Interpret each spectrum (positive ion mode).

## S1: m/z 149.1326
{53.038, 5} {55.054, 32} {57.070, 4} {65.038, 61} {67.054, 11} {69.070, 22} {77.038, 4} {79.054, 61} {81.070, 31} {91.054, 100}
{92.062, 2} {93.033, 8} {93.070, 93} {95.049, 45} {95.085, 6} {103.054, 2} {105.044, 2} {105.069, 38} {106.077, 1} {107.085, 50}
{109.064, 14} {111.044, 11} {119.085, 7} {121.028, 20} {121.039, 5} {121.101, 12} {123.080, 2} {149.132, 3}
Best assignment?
Ion formula C11H17+; adduct and structure open. (p = 1.00). RT 754 s.
Annotated peaks: 53.038 C4H5+ | 55.054 C4H7+ | 65.038 C5H5+ | 67.054 C5H7+ | 69.070 C5H9+ | 79.054 C6H7+ | 81.070 C6H9+ | 91.054 C7H7+ | 93.070 C7H9+ | 95.085 C7H11+ | 105.069 C8H9+ | 107.085 C8H11+ | 119.085 C9H11+ | 121.101 C9H13+ | 149.132 precursor

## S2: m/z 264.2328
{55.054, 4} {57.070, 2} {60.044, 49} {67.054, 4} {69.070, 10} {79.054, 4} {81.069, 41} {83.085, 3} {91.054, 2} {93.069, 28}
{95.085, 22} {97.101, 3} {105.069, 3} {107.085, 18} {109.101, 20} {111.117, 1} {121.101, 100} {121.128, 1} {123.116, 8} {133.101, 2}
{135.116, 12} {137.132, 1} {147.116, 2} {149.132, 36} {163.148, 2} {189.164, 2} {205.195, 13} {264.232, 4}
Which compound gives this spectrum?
Ion formula C17H30NO+; adduct and structure open. (p = 1.00). RT 755 s.
Ranked candidates for C17H29NO [M+H]+: CC(=O)NC1(C)CCC(C(C)=CC=CC(C)C)CC1 (0.16) | CC(=O)NC(C)(CCC=C(C)C)C1CC=C(C)CC1 (in silico) (0.06) | CC(=O)NC12CCCC(C)(CCC3C1CC3(C)C)C2 (0.04) | not listed (0.74)
Annotated peaks: 60.044 C2H6NO+ | 69.070 C5H9+ | 79.054 C6H7+ | 81.069 C6H9+ | 93.069 C7H9+ | 95.085 C7H11+ | 107.085 C8H11+ | 109.101 C8H13+ | 121.101 C9H13+ | 123.116 C9H15+ | 135.116 C10H15+ | 149.132 C11H17+ | 205.195 C15H25+ | 264.232 precursor

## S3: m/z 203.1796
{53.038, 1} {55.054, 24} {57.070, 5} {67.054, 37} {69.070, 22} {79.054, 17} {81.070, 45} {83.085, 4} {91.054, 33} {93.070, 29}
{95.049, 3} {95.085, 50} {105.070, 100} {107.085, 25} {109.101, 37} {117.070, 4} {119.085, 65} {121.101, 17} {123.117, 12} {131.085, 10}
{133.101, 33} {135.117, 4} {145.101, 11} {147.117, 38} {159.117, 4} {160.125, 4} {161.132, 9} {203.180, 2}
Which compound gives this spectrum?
Ion formula C15H23+; adduct and structure open. (p = 1.00). RT 755 s.
Annotated peaks: 55.054 C4H7+ | 57.070 C4H9+ | 67.054 C5H7+ | 69.070 C5H9+ | 79.054 C6H7+ | 81.070 C6H9+ | 91.054 C7H7+ | 93.070 C7H9+ | 95.085 C7H11+ | 105.070 C8H9+ | 107.085 C8H11+ | 109.101 C8H13+ | 117.070 C9H9+ | 119.085 C9H11+ | 121.101 C9H13+ | 123.117 C9H15+ | 131.085 C10H11+ | 133.101 C10H13+ | 145.101 C11H13+ | 147.117 C11H15+ | 159.117 C12H15+ | 161.132 C12H17+ | 203.180 precursor

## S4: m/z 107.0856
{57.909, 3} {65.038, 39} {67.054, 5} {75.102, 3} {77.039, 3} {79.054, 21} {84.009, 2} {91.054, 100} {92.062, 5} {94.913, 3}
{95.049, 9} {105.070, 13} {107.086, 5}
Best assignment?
Ion formula C8H11+; adduct and structure open. (p = 1.00). RT 755 s.
Annotated peaks: 65.038 C5H5+ | 67.054 C5H7+ | 79.054 C6H7+ | 91.054 C7H7+ | 107.086 precursor

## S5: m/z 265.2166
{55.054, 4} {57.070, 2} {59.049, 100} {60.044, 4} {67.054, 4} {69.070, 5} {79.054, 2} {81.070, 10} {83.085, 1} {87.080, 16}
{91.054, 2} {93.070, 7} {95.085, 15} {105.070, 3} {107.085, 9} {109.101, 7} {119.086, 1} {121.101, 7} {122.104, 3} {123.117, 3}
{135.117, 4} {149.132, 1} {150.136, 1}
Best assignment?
Ion formula C17H29O2+; adduct and structure open. (p = 0.99). RT 757 s.
Annotated peaks: 59.049 C3H7O+ | 69.070 C5H9+ | 81.070 C6H9+ | 87.080 C5H11O+ | 93.070 C7H9+ | 95.085 C7H11+ | 107.085 C8H11+ | 109.101 C8H13+ | 121.101 C9H13+ | 135.117 C10H15+

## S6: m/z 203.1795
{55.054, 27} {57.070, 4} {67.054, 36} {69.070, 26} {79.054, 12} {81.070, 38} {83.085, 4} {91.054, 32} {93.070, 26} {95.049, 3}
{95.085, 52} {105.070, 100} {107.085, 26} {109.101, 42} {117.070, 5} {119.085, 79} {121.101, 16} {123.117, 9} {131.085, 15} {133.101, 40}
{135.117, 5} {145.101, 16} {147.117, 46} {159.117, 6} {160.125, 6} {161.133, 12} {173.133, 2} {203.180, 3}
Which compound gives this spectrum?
Ion formula C15H23+; adduct and structure open. (p = 1.00). RT 758 s.
Annotated peaks: 55.054 C4H7+ | 57.070 C4H9+ | 67.054 C5H7+ | 69.070 C5H9+ | 79.054 C6H7+ | 81.070 C6H9+ | 83.085 C6H11+ | 91.054 C7H7+ | 93.070 C7H9+ | 95.085 C7H11+ | 105.070 C8H9+ | 107.085 C8H11+ | 109.101 C8H13+ | 117.070 C9H9+ | 119.085 C9H11+ | 121.101 C9H13+ | 123.117 C9H15+ | 131.085 C10H11+ | 133.101 C10H13+ | 135.117 C10H15+ | 145.101 C11H13+ | 147.117 C11H15+ | 159.117 C12H15+ | 161.133 C12H17+ | 203.180 precursor

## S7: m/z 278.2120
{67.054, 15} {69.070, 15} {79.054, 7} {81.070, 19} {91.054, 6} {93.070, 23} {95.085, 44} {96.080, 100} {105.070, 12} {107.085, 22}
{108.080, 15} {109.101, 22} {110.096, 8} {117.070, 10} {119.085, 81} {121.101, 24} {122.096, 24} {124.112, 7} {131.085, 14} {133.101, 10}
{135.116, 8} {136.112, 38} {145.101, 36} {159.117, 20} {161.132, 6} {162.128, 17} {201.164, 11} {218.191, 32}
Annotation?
Ion formula C17H28NO2+; adduct and structure open. (p = 0.96). RT 760 s.
Annotated peaks: 67.054 C5H7+ | 69.070 C5H9+ | 79.054 C6H7+ | 81.070 C6H9+ | 91.054 C7H7+ | 93.070 C7H9+ | 95.085 C7H11+ | 96.080 C6H10N+ | 105.070 C8H9+ | 107.085 C8H11+ | 108.080 C7H10N+ | 109.101 C8H13+ | 110.096 C7H12N+ | 117.070 C9H9+ | 119.085 C9H11+ | 121.101 C9H13+ | 122.096 C8H12N+ | 124.112 C8H14N+ | 131.085 C10H11+ | 133.101 C10H13+ | 135.116 C10H15+ | 136.112 C9H14N+ | 145.101 C11H13+ | 159.117 C12H15+ | 161.132 C12H17+ | 162.128 C11H16N+ | 201.164 C15H21+ | 218.191 C15H24N+

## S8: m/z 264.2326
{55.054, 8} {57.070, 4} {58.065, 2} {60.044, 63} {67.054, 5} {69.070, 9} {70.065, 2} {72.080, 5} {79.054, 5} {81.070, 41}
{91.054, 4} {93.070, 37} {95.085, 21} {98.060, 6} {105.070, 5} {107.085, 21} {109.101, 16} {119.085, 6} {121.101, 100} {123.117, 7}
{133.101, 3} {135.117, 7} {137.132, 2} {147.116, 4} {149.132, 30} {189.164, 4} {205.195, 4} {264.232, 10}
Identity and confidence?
Ion formula C17H30NO+; adduct and structure open. (p = 1.00). RT 762 s.
Annotated peaks: 55.054 C4H7+ | 60.044 C2H6NO+ | 67.054 C5H7+ | 69.070 C5H9+ | 72.080 C4H10N+ | 79.054 C6H7+ | 81.070 C6H9+ | 93.070 C7H9+ | 95.085 C7H11+ | 98.060 C5H8NO+ | 105.070 C8H9+ | 107.085 C8H11+ | 109.101 C8H13+ | 119.085 C9H11+ | 121.101 C9H13+ | 123.117 C9H15+ | 135.117 C10H15+ | 147.116 C11H15+ | 149.132 C11H17+ | 264.232 precursor

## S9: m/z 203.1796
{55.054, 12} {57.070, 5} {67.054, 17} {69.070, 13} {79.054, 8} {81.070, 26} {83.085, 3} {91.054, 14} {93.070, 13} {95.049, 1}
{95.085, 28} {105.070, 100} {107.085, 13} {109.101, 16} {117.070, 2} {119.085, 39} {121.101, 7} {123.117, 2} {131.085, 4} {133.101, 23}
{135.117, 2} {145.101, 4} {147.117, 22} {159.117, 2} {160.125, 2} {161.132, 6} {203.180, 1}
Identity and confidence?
Ion formula C15H23+; adduct and structure open. (p = 1.00). RT 764 s.
Annotated peaks: 55.054 C4H7+ | 57.070 C4H9+ | 67.054 C5H7+ | 69.070 C5H9+ | 79.054 C6H7+ | 81.070 C6H9+ | 91.054 C7H7+ | 93.070 C7H9+ | 95.085 C7H11+ | 105.070 C8H9+ | 107.085 C8H11+ | 109.101 C8H13+ | 119.085 C9H11+ | 121.101 C9H13+ | 133.101 C10H13+ | 145.101 C11H13+ | 147.117 C11H15+ | 161.132 C12H17+ | 203.180 precursor

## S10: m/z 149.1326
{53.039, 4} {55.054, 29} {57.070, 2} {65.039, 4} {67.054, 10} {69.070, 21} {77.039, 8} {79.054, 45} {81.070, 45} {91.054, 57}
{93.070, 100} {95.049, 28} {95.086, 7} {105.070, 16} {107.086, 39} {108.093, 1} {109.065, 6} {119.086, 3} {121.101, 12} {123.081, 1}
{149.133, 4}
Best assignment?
Ion formula C11H17+; adduct and structure open. (p = 1.00). RT 767 s.
Annotated peaks: 53.039 C4H5+ | 55.054 C4H7+ | 65.039 C5H5+ | 67.054 C5H7+ | 69.070 C5H9+ | 77.039 C6H5+ | 79.054 C6H7+ | 81.070 C6H9+ | 91.054 C7H7+ | 93.070 C7H9+ | 95.086 C7H11+ | 105.070 C8H9+ | 107.086 C8H11+ | 121.101 C9H13+ | 149.133 precursor

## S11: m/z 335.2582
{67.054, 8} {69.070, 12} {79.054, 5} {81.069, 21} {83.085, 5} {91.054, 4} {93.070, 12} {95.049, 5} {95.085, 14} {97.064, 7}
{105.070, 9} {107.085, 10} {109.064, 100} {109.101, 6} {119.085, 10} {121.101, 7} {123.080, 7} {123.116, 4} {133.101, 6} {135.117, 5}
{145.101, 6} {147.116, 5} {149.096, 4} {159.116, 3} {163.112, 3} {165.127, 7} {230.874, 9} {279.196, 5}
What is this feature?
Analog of FA 18:3 methyl ester; mass difference +42.0106, +C2H2O. Formula C21H34O3, [M+H]+. The scaffold is a hypothesis. RT 770 s.
Annotated peaks: 67.054 C5H7+ | 69.070 C5H9+ | 79.054 C6H7+ | 81.069 C6H9+ | 83.085 C6H11+ | 91.054 C7H7+ | 93.070 C7H9+ | 95.049 C6H7O+ | 95.085 C7H11+ | 97.064 C6H9O+ | 105.070 C8H9+ | 107.085 C8H11+ | 109.064 C7H9O+ | 109.101 C8H13+ | 119.085 C9H11+ | 121.101 C9H13+ | 123.080 C8H11O+ | 123.116 C9H15+ | 133.101 C10H13+ | 135.117 C10H15+ | 145.101 C11H13+ | 147.116 C11H15+ | 149.096 C10H13O+ | 159.116 C12H15+ | 163.112 C11H15O+ | 165.127 C11H17O+

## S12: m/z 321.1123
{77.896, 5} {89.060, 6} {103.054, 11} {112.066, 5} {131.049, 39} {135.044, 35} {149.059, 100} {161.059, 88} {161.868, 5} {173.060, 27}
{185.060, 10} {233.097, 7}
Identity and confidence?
Ion formula C20H17O4+; adduct and structure open. (p = 0.99). RT 771 s.
Annotated peaks: 103.054 C8H7+ | 131.049 C9H7O+ | 135.044 C8H7O2+ | 149.059 C9H9O2+ | 161.059 C10H9O2+ | 173.060 C11H9O2+ | 185.060 C12H9O2+

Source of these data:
Sample origin: Piper nigrum
Study design: Test dataset for a metabolomics workshop on feature-based molecular networking. Extracts of three Piper species were analysed by untargeted LC-MS/MS with blanks and system suitability runs.
This injection: method: Orbitrap ID-X, LC-MS/MS
Data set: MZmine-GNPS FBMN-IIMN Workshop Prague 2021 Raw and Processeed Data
